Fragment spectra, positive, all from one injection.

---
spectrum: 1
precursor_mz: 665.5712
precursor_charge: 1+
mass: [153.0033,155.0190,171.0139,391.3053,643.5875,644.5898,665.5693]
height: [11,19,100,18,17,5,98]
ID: No annotation. Eluted at 7.4 min.

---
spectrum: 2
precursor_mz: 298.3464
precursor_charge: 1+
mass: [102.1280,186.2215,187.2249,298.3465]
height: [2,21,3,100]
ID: Ion formula C20H44N+; adduct and structure open. (p = 0.97). Eluted at 7.4 min.
Assigned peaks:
102.1280 C6H16N+
186.2215 C12H28N+
298.3465 C20H44N+ precursor

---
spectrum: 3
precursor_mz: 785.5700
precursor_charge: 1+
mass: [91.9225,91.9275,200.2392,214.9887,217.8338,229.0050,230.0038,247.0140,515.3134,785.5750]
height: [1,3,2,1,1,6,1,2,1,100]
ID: No annotation. Eluted at 7.2 min.

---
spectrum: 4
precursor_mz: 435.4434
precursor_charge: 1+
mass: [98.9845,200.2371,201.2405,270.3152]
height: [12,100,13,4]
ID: Unassigned. Eluted at 7.6 min.

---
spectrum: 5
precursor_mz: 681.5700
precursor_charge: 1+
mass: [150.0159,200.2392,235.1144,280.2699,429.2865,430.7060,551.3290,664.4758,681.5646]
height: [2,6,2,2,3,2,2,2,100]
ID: Not annotated. Eluted at 7.1 min.

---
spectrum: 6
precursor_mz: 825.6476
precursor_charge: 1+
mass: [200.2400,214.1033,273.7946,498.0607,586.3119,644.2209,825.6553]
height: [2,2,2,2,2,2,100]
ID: Unassigned. Eluted at 7.2 min.

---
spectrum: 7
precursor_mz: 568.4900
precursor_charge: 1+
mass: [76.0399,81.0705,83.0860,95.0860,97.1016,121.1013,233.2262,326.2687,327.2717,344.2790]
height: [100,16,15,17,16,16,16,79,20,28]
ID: C34H66NO5+; most likely C34H65NO5 as [M+H]+. No structure assigned. (p = 0.99). Eluted at 7.3 min.
Assigned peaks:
76.0399 C2H6NO2+
81.0705 C6H9+
83.0860 C6H11+
95.0860 C7H11+
97.1016 C7H13+
233.2262 C17H29+
326.2687 C19H36NO3+
344.2790 C19H38NO4+
Chance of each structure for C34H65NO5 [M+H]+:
CC(C)CCCCCCCCCCCC(=O)OC(CCCCCCCCCCCC(C)C)CC(=O)NCC(=O)O 0.48
something else 0.52

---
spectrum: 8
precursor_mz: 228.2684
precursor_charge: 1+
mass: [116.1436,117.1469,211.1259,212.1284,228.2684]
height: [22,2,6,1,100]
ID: Ion formula C15H34N+; adduct and structure open. (p = 1.00). Eluted at 7.1 min.
Assigned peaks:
116.1436 C7H18N+
228.2684 C15H34N+ precursor

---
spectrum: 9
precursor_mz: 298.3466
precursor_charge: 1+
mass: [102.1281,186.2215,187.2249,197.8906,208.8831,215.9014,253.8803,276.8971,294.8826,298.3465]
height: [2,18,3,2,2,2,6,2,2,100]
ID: Ion formula C20H44N+; adduct and structure open. Likely class: Organonitrogen compounds. (p = 0.93). Eluted at 7.8 min.
Assigned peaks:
102.1281 C6H16N+
186.2215 C12H28N+
298.3465 C20H44N+ precursor

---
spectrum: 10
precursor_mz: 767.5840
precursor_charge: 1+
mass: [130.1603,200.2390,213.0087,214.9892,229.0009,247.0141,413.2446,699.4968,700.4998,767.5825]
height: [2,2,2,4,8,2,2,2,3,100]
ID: Unassigned. Eluted at 7.1 min.

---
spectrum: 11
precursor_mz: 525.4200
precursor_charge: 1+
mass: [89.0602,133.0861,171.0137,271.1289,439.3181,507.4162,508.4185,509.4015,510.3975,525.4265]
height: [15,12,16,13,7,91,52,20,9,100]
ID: Unknown. Eluted at 7.2 min.

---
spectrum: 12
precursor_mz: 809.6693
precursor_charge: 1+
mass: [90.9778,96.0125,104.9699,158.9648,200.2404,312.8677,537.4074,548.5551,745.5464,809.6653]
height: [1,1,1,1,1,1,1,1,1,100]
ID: Unknown. Eluted at 7.5 min.

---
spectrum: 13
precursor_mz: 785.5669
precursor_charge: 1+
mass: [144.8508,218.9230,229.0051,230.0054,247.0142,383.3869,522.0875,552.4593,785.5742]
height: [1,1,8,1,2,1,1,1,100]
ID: Not annotated. Eluted at 7.4 min.

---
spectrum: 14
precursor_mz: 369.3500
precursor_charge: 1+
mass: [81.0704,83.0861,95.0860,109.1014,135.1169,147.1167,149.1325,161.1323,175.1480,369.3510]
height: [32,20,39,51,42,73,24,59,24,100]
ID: Ion formula C27H45+; adduct and structure open. (p = 1.00). Eluted at 7.3 min.
Assigned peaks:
81.0704 C6H9+
83.0861 C6H11+
95.0860 C7H11+
109.1014 C8H13+
149.1325 C11H17+
161.1323 C12H17+
175.1480 C13H19+
369.3510 C27H45+ precursor

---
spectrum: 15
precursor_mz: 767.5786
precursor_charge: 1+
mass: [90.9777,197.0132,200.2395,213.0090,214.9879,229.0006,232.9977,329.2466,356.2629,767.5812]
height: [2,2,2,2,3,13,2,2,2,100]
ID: No annotation. Eluted at 7.4 min.

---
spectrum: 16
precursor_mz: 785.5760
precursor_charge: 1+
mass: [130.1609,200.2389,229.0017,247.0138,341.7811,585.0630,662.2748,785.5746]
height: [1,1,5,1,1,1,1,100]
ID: No confident match or formula. Eluted at 7.4 min.

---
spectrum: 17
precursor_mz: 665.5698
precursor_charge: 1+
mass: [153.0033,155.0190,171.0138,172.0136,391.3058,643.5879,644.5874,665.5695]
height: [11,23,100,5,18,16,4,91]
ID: Unknown. Eluted at 7.3 min.

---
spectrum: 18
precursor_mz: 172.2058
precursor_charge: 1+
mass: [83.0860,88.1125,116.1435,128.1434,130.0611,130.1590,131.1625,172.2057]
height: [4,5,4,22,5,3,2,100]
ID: C11H26N+; most likely C11H25N as [M+H]+. No structure assigned. (p = 0.92). Eluted at 7.4 min.
Assigned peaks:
83.0860 C6H11+ (loss of C5H15N)
88.1125 C5H14N+ (loss of C6H12)
116.1435 C7H18N+ (loss of C4H8)
128.1434 C8H18N+ (loss of C3H8)
130.1590 C8H20N+ (loss of C3H6)
172.2057 C11H26N+ precursor

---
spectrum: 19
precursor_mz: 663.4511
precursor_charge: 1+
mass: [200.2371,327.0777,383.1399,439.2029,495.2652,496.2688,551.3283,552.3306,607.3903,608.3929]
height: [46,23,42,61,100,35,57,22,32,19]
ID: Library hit: Tris(2,4-di-tert-butylphenyl)phosphate; C42H63O4P; [M+H]+; CC(C)(C)c1ccc(OP(=O)(Oc2ccc(C(C)(C)C)cc2C(C)(C)C)Oc2ccc(C(C)(C)C)cc2C(C)(C)C)c(C(C)(C)C)c1. Eluted at 7.7 min.
Assigned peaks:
327.0777 C18H16O4P+
383.1399 C22H24O4P+
439.2029 C26H32O4P+
495.2652 C30H40O4P+
551.3283 C34H48O4P+
607.3903 C38H56O4P+ (loss of C4H8)

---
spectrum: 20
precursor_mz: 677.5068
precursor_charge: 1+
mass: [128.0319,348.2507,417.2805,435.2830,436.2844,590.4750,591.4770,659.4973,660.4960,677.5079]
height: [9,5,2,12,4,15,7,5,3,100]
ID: C37H70N2NaO7+; most likely C37H70N2O7 as [M+Na]+. No structure assigned. (p = 0.95). Eluted at 7.0 min.
Assigned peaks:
128.0319 C3H7NNaO3+
348.2507 C19H35NNaO3+
417.2805 C20H42NaO7+
435.2830 C22H40N2NaO5+
591.4770 C35H63N2O5+ (loss of C2H7NaO2)
659.4973 C37H68N2NaO6+ (loss of H2O)
677.5079 C37H70N2NaO7+ precursor
Chance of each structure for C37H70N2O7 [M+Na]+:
CC(C)CCCCCCCCCCCC(=O)OC(CCCCCCCCCCCC(C)C)CC(=O)NCC(=O)NC(CO)C(=O)O 0.50
NAGlySer 15:0/17:0, CCCCCCCCCCCCCCC(=O)OC(CCCCCCCC)CCCCCCCC(=O)NCC(=O)NC(CO)C(=O)O 0.11
CCCC(C)CCCCCCCCCC(CC(=O)NCC(=O)NC(CO)C(=O)O)OC(=O)CCCCCCCCCCCC(C)C 0.04
something else 0.35

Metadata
Organism listed for the study: Homo sapiens
MS platform: Q Exactive
Preparation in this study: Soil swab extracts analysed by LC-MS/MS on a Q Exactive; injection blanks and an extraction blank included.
This injection: time: 10 days since placement; health: post rupture; material: soil beneath corpse left hip; setting: pine forest; treatment: corpse decomposition
Study: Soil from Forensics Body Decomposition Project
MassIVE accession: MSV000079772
